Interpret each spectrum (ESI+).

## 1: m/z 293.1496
strong (>30%): 293.1505 [C15H21N2O4+ precursor]
medium (5-30%): 261.1233 [C14H17N2O3+ loss of CH4O] 275.1028 275.1390 [C15H19N2O3+ loss of H2O] 276.1238 [C15H18NO4+ loss of NH3]
weak (<5%): 122.0603 [C7H8NO+] 124.0758 [C7H10NO+] 136.0757 [C8H10NO+] 150.0916 [C9H12NO+] 188.1078 [C12H14NO+] 230.1178 [C14H16NO2+ loss of CH5NO2] 231.1145 233.1304 247.1062 247.1457 248.0915 [C13H14NO4+ loss of C2H7N] 248.1281 [C14H18NO3+ loss of CH3NO] 249.1603 [C14H21N2O2+ loss of CO2] 257.1271 258.1117 261.0886 276.0873
Best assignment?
The ion is C15H21N2O4+. Retention 3.0 min.

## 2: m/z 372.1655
strong (>30%): 89.0598 [C4H9O2+] 133.0860 [C6H13O3+] 273.1122 [C16H17O4+ loss of CH9NO4] 291.0867 [C15H15O6+ loss of C2H11NO2] 291.1230 [C16H19O5+ loss of CH7NO3] 301.1071 [C17H17O5+ loss of H9NO3] 309.0974 [C15H17O7+ loss of C2H9NO] 319.0813 319.1180 [C17H19O6+ loss of 2 H2O + NH3] 327.2014 337.0921 337.1291 [C17H21O7+ loss of H2O + NH3] 355.1030 355.1414
medium (5-30%): 189.0907 [C12H13O2+] 201.0910 [C13H13O2+] 227.1071 [C15H15O2+] 231.1014 [C14H15O3+] 245.0809 [C14H13O4+] 245.1174 [C15H17O3+] 309.1347 319.1544
What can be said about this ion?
Ion C17H26NO8+, likely [M+NH4]+ of C17H22O8; structure open. Retention 3.0 min.

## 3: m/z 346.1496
strong (>30%): 89.0598 [C4H9O2+] 133.0860 [C6H13O3+] 293.1026 [C15H17O6+ loss of 2 H2O + NH3] 311.1132 [C15H19O7+ loss of H2O + NH3] 329.2069
medium (5-30%): 90.0631 91.0637 134.0894 135.0903 177.1125 [C8H17O4+] 179.1183 205.0858 [C12H13O3+] 219.1018 [C13H15O3+] 247.0967 [C14H15O4+ loss of CH9NO4] 251.0913 [C13H15O5+ loss of C2H9NO3] 265.1076 [C14H17O5+ loss of CH7NO3] 275.0919 [C15H15O5+ loss of H9NO3] 283.1181 [C14H19O6+ loss of CH5NO2] 293.1385 311.0764 311.1493 329.1225 [C15H21O8+ loss of NH3]
Identity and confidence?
Ion C15H24NO8+, likely [M+NH4]+ of C15H20O8; structure open. Retention 3.1 min.

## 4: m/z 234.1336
strong (>30%): 104.0707 [C4H10NO2+]
medium (5-30%): 86.0966 [C5H12N+] 88.0394 [C3H6NO2+] 109.0648 [C7H9O+] 111.0442 [C6H7O2+] 121.0649 [C8H9O+] 124.0758 [C7H10NO+] 130.0500 [C5H8NO3+] 139.0755 [C8H11O2+ loss of C2H9NO3] 149.0599 [C9H9O2+ loss of CH11NO3] 152.0708 [C8H10NO2+ loss of C2H10O3] 167.0704 [C9H11O3+ loss of CH9NO2] 181.0861 [C10H13O3+ loss of 2 H2O + NH3] 184.0971 [C9H14NO3+ loss of CH6O2] 185.0812 [C9H13O4+ loss of CH7NO] 199.0967 [C10H15O4+ loss of H2O + NH3] 202.1072 [C9H16NO4+ loss of CH4O] 216.1013 216.1223 [C10H18NO4+ loss of H2O] 216.1741 217.1089
weak (<5%): 198.1121 [C10H16NO3+ loss of 2 H2O]
Identity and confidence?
Ion C10H20NO5+, likely [M+H]+ of C10H19NO5; structure open. Retention 3.1 min.
Candidates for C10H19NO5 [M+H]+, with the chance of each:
- 0.49 Methyl pantothenate, COC(=O)CCNC(=O)C(O)C(C)(C)CO
- 0.51 other

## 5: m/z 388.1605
strong (>30%): 89.0598 [C4H9O2+] 133.0860 [C6H13O3+]
medium (5-30%): 87.0441 [C4H7O2+] 177.1122 [C8H17O4+] 243.1019 [C15H15O3+] 247.0963 [C14H15O4+] 261.1124 [C15H17O4+] 271.0966 [C16H15O4+] 289.1074 [C16H17O5+ loss of CH9NO4] 293.1022 [C15H17O6+ loss of C2H9NO3] 307.0815 [C15H15O7+ loss of C2H11NO2] 307.1179 [C16H19O6+ loss of CH7NO3] 317.1021 [C17H17O6+ loss of H9NO3] 317.1388 325.0919 [C15H17O8+ loss of C2H9NO] 325.1286 [C16H21O7+ loss of CH5NO2] 335.1127 [C17H19O7+ loss of 2 H2O + NH3] 335.1497 353.0859 353.1236 [C17H21O8+ loss of H2O + NH3] 371.1344 [C17H23O9+ loss of NH3] 371.2279
Which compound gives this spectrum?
Ion C17H26NO9+, likely [M+NH4]+ of C17H22O9; structure open. Retention 3.1 min.

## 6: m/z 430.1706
strong (>30%): 303.1231 [C17H19O5+] 313.1072 [C18H17O5+] 331.1180 [C18H19O6+ loss of CH9NO4] 349.0915 [C17H17O8+ loss of C2H11NO2] 349.1287 [C18H21O7+ loss of CH7NO3] 359.1128 [C19H19O7+ loss of H9NO3] 367.1019 [C17H19O9+ loss of C2H9NO] 377.1235 [C19H21O8+ loss of 2 H2O + NH3] 395.0954 395.1344 [C19H23O9+ loss of H2O + NH3] 413.1496
medium (5-30%): 243.1018 271.0967 [C16H15O4+] 285.1123 [C17H17O4+] 289.1073 [C16H17O5+] 303.0866 [C16H15O6+] 317.1027 [C17H17O6+] 331.0806 [C17H15O7+ loss of C2H13NO3] 335.1131 [C17H19O7+ loss of C2H9NO3] 359.1501 367.1404 377.0853
Identity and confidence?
Ion C19H28NO10+, likely [M+NH4]+ of C19H24O10; structure open. Retention 3.2 min.

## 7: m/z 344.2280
strong (>30%): 89.0598 [C4H9O2+] 133.0860 [C6H13O3+] 327.2015 [C14H31O8+ loss of NH3]
medium (5-30%): 177.1124 [C8H17O4+] 245.1173 263.0915 263.1276 281.1021 291.0865 291.1226 309.0968 309.1333 327.1081 327.1440
weak (<5%): 87.0442 217.0869 219.1022 235.0963 239.1493 245.0809 273.1122 326.1217
Annotation?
heptaethylene glycol, OCCOCCOCCOCCOCCOCCOCCO or a close isomer (C14H30O8, [M+NH4]+). Retention 3.3 min.
Candidates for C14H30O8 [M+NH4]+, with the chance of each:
- 0.15 heptaethylene glycol, OCCOCCOCCOCCOCCOCCOCCO
- 0.85 other

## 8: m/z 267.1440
strong (>30%): 117.0547 [C5H9O3+]
medium (5-30%): 89.0598 [C4H9O2+] 133.0861 [C6H13O3+] 249.1244 250.1074
weak (<5%): 75.0444 87.0442 103.0389 113.0598 115.0755 131.0704 138.0914 161.0812 161.0963 178.1229 180.1022 204.1019 206.1180 221.1309 222.1128 235.1078 249.1607
Which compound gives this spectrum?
Ion C11H23O7+, likely [M+H]+ of C11H22O7; structure open. Retention 3.3 min.
Candidates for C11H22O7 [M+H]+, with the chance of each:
- 0.22 COC(=O)COCCOCCOCCOCCO
- 0.78 other

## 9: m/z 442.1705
strong (>30%): 109.0285 [C6H5O2+] 127.0391 [C6H7O3+] 169.0497 [C8H9O4+] 389.1235 [C20H21O8+ loss of 2 H2O + NH3] 407.1350 [C20H23O9+ loss of H2O + NH3]
medium (5-30%): 81.0338 [C5H5O+] 103.0391 [C4H7O3+] 187.0605 [C8H11O5+] 243.0850 283.0964 [C17H15O4+] 297.1121 [C18H17O4+] 303.1073 [C13H19O8+] 315.1229 [C18H19O5+] 343.1182 [C19H19O6+ loss of CH9NO4] 347.1130 [C18H19O7+ loss of C2H9NO3] 361.0912 [C18H17O8+ loss of C2H11NO2] 361.1291 [C19H21O7+ loss of CH7NO3] 371.1107 379.1409 389.1620 407.0949 425.1496
Annotation?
Ion C20H28NO10+, likely [M+NH4]+ of C20H24O10; structure open. Retention 3.3 min.

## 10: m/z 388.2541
strong (>30%): 89.0598 [C4H9O2+] 133.0860 [C6H13O3+]
medium (5-30%): 177.1122 [C8H17O4+] 371.2278 [C16H35O9+ loss of NH3]
weak (<5%): 87.0442 [C4H7O2+] 131.0703 221.1384 239.1488 265.1644 283.1753 327.2015
Annotation?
Octaethylene glycol, OCCOCCOCCOCCOCCOCCOCCOCCO; C16H34O9, [M+NH4]+. No standard was run. Retention 3.3 min.
Candidates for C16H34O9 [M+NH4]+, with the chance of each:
- 0.91 Octaethylene glycol, OCCOCCOCCOCCOCCOCCOCCOCCO
- 0.09 other

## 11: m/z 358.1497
strong (>30%): 259.0968 [C15H15O4+ loss of CH9NO4] 277.1073 [C15H17O5+ loss of CH7NO3] 295.1181 [C15H19O6+ loss of CH5NO2] 305.1021 [C16H17O6+ loss of 2 H2O + NH3] 305.1384 323.1129 [C16H19O7+ loss of H2O + NH3] 341.1229 [C16H21O8+ loss of NH3]
medium (5-30%): 87.0442 [C4H7O2+] 175.0965 [C8H15O4+] 189.0909 [C12H13O2+] 203.1070 [C13H15O2+] 215.1071 [C14H15O2+] 217.0862 [C13H13O3+] 231.1019 [C14H15O3+] 245.0812 [C14H13O4+] 249.1126 [C14H17O4+] 259.1329 263.0918 [C14H15O5+ loss of C2H9NO3] 277.1433 287.0916 [C16H15O5+ loss of H9NO3] 287.1278 323.1494
Best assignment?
The ion is C16H24NO8+. Retention 3.3 min.

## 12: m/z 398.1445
strong (>30%): 241.1055 299.1279 317.1023 [C17H17O6+ loss of CH7NO3] 317.1391 327.1230 335.1139 345.0969 [C18H17O7+ loss of 2 H2O + NH3] 345.1336 363.1078 [C18H19O8+ loss of H2O + NH3] 363.1451 380.1312 381.1211 381.1586
medium (5-30%): 97.0650 [C6H9O+] 115.0754 [C6H11O2+] 127.0392 [C6H7O3+] 131.0704 [C6H11O3+] 271.0968 [C16H15O4+] 271.1326 [C17H19O3+] 289.1076 [C16H17O5+] 299.0916 [C17H15O5+ loss of CH9NO4] 398.1436 [C18H24NO9+ precursor]
Best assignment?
The ion is C18H24NO9+. Retention 3.4 min.

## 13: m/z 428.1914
strong (>30%): 85.0649 [C5H9O+] 109.0285 [C6H5O2+] 127.0390 [C6H7O3+] 271.1176 [C13H19O6+] 289.1289 [C13H21O7+] 347.1125 [C18H19O7+ loss of C2H11NO2] 375.1073 375.1450 [C20H23O7+ loss of 2 H2O + NH3] 393.1183 393.1576 411.1238
medium (5-30%): 81.0337 [C5H5O+] 169.0497 [C8H9O4+] 187.0603 [C8H11O5+] 229.1070 [C11H17O5+] 301.1072 [C17H17O5+] 329.1017 [C18H17O6+ loss of C2H13NO3] 329.1387 [C19H21O5+ loss of CH9NO4] 347.1497 [C19H23O6+ loss of CH7NO3] 357.0963 357.1341 [C20H21O6+ loss of H9NO3] 365.1243 [C18H21O8+ loss of C2H9NO]
Annotation?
Ion C20H30NO9+, likely [M+NH4]+ of C20H26O9; structure open. Retention 3.4 min.

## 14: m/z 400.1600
strong (>30%): 301.1071 [C17H17O5+ loss of CH9NO4] 319.1177 [C17H19O6+ loss of CH7NO3] 337.1289 [C17H21O7+ loss of CH5NO2] 347.1127 [C18H19O7+ loss of 2 H2O + NH3] 347.1498 365.1234 [C18H21O8+ loss of H2O + NH3] 383.1340 [C18H23O9+ loss of NH3]
medium (5-30%): 229.1223 [C15H17O2+] 231.1018 [C14H15O3+] 255.1012 [C16H15O3+] 257.1172 [C16H17O3+] 259.0966 [C15H15O4+] 273.1122 [C16H17O4+] 287.0916 [C16H15O5+] 291.1227 [C16H19O5+] 301.1435 305.1024 [C16H17O6+ loss of C2H9NO3] 329.1019 [C18H17O6+ loss of H9NO3] 329.1388 365.0862 365.1609 400.1577 [C18H26NO9+ precursor]
What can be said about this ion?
The ion is C18H26NO9+. Retention 3.4 min.

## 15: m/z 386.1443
strong (>30%): 259.0967 [C15H15O4+] 287.0916 [C16H15O5+ loss of CH9NO4] 287.1277 305.1021 [C16H17O6+ loss of CH7NO3] 305.1385 315.1227 323.1130 [C16H19O7+ loss of CH5NO2] 333.0966 [C17H17O7+ loss of 2 H2O + NH3] 333.1336 351.1072 [C17H19O8+ loss of H2O + NH3] 351.1444 369.1189 [C17H21O9+ loss of NH3] 369.1558
medium (5-30%): 215.1069 [C14H15O2+] 217.0864 [C13H13O3+] 227.1067 [C15H15O2+] 231.1017 [C14H15O3+] 245.1172 [C15H17O3+] 259.1328 [C16H19O3+] 269.1175 273.1120 [C16H17O4+] 277.1072 [C15H17O5+]
Identity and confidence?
Ion C17H24NO9+, likely [M+NH4]+ of C17H20O9; structure open. Retention 3.4 min.

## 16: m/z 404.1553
strong (>30%): 87.0442 [C4H7O2+] 259.0967 [C15H15O4+] 277.1073 [C15H17O5+] 305.1021 [C16H17O6+ loss of CH9NO4] 305.1383 309.0968 [C15H17O7+ loss of C2H9NO3] 323.1123 [C16H19O7+ loss of CH7NO3] 333.0965 [C17H17O7+ loss of H9NO3] 333.1338 341.1229 [C16H21O8+ loss of CH5NO2] 351.1072 [C17H19O8+ loss of 2 H2O + NH3] 351.1445 369.1177 [C17H21O9+ loss of H2O + NH3] 369.1556
medium (5-30%): 217.0865 [C13H13O3+] 231.1016 [C14H15O3+] 245.0807 [C14H13O4+] 263.0916 [C14H15O5+] 287.0919 [C16H15O5+] 287.1279 291.0866 [C15H15O6+] 387.1206
What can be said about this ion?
Ion C17H26NO10+, likely [M+NH4]+ of C17H22O10; structure open. Retention 3.5 min.

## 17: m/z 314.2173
strong (>30%): 89.0598 [C4H9O2+] 103.0755 [C5H11O2+] 133.0860 [C6H13O3+] 147.1017 [C7H15O3+] 297.1909 [C13H29O7+ loss of NH3]
medium (5-30%): 173.0964 177.1135 187.1116 215.1065 233.0818 233.1174 250.1112 251.0909 251.1283 261.1154 268.1213 278.1066 279.0902 279.1264 296.1171 297.1010 297.1389
Which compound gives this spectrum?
Ion C13H32NO7+, likely [M+NH4]+ of C13H28O7; structure open. Retention 3.5 min.
Candidates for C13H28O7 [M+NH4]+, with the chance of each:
- 0.46 hexaethylene glycol monomethyl ether, COCCOCCOCCOCCOCCOCCO
- 0.54 other

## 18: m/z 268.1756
strong (>30%): 87.0442 [C4H7O2+]
medium (5-30%): 89.0598 [C4H9O2+] 131.0704 [C6H11O3+] 133.0860 [C6H13O3+] 175.0966 [C8H15O4+ loss of C3H11NO2] 219.1228 [C10H19O5+ loss of CH7NO] 236.1485 [C10H22NO5+ loss of CH4O] 237.1334 [C10H21O6+ loss of CH5N] 250.1075
weak (<5%): 86.0602 103.0755 165.1121 177.1123 180.1020 204.1013 208.0971 222.1127 222.1476 236.0918 250.1445 250.1796 251.1443
What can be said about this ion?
Ion C11H26NO6+, likely [M+NH4]+ of C11H22O6; structure open. Retention 3.5 min.
Candidates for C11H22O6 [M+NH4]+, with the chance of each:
- 0.12 methyl 3-[2-[2-(2-methoxyethoxy)ethoxy]ethoxy]propanoate, COCCOCCOCCOCCC(=O)OC
- 0.88 other

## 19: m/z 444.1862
strong (>30%): 271.0967 285.1119 [C17H17O4+] 299.1279 [C18H19O4+] 317.1018 [C17H17O6+] 327.1228 [C19H19O5+] 345.0962 [C18H17O7+ loss of C2H13NO3] 345.1334 [C19H21O6+ loss of CH9NO4] 349.1290 [C18H21O7+ loss of C2H9NO3] 363.1066 363.1447 [C19H23O7+ loss of CH7NO3] 373.1281 [C20H21O7+ loss of H9NO3] 381.1143 391.1008 391.1395 [C20H23O8+ loss of 2 H2O + NH3] 409.1106 409.1501 [C20H25O9+ loss of H2O + NH3] 427.1207
medium (5-30%): 299.0913 [C17H15O5+] 303.1230 [C17H19O5+] 317.1383 [C18H21O5+] 335.1124 [C17H19O7+] 427.1630
Which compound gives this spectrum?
Ion C20H30NO10+, likely [M+NH4]+ of C20H26O10; structure open. Retention 3.5 min.

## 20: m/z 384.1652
strong (>30%): 285.1120 [C17H17O4+ loss of CH9NO4] 303.1230 [C17H19O5+ loss of CH7NO3] 321.1346 331.1176 [C18H19O6+ loss of 2 H2O + NH3] 349.0914 349.1292 [C18H21O7+ loss of H2O + NH3] 367.1416 384.1667 [C18H26NO8+ precursor]
medium (5-30%): 215.1072 [C14H15O2+] 243.1017 [C15H15O3+] 257.1171 [C16H17O3+] 275.1276 [C16H19O4+] 289.1075 [C16H17O5+ loss of C2H9NO3] 303.0868 [C16H15O6+ loss of C2H11NO2] 313.1071 [C18H17O5+ loss of H9NO3] 313.1437 321.0976 [C16H17O7+ loss of C2H9NO] 331.1547 349.1653 366.1189 366.1560 [C18H24NO7+ loss of H2O] 367.1026
Identity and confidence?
Ion C18H26NO8+, likely [M+NH4]+ of C18H22O8; structure open. Retention 3.5 min.

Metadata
Source given for the study: Ocean Environmental Samples
Acquired on: Q Exactive
Study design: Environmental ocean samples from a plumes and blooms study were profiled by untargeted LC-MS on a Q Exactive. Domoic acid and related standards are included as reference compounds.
Method: Q Exactive LC-MS
Project: 220420 PlumesBlooms EnvMetabOrbi
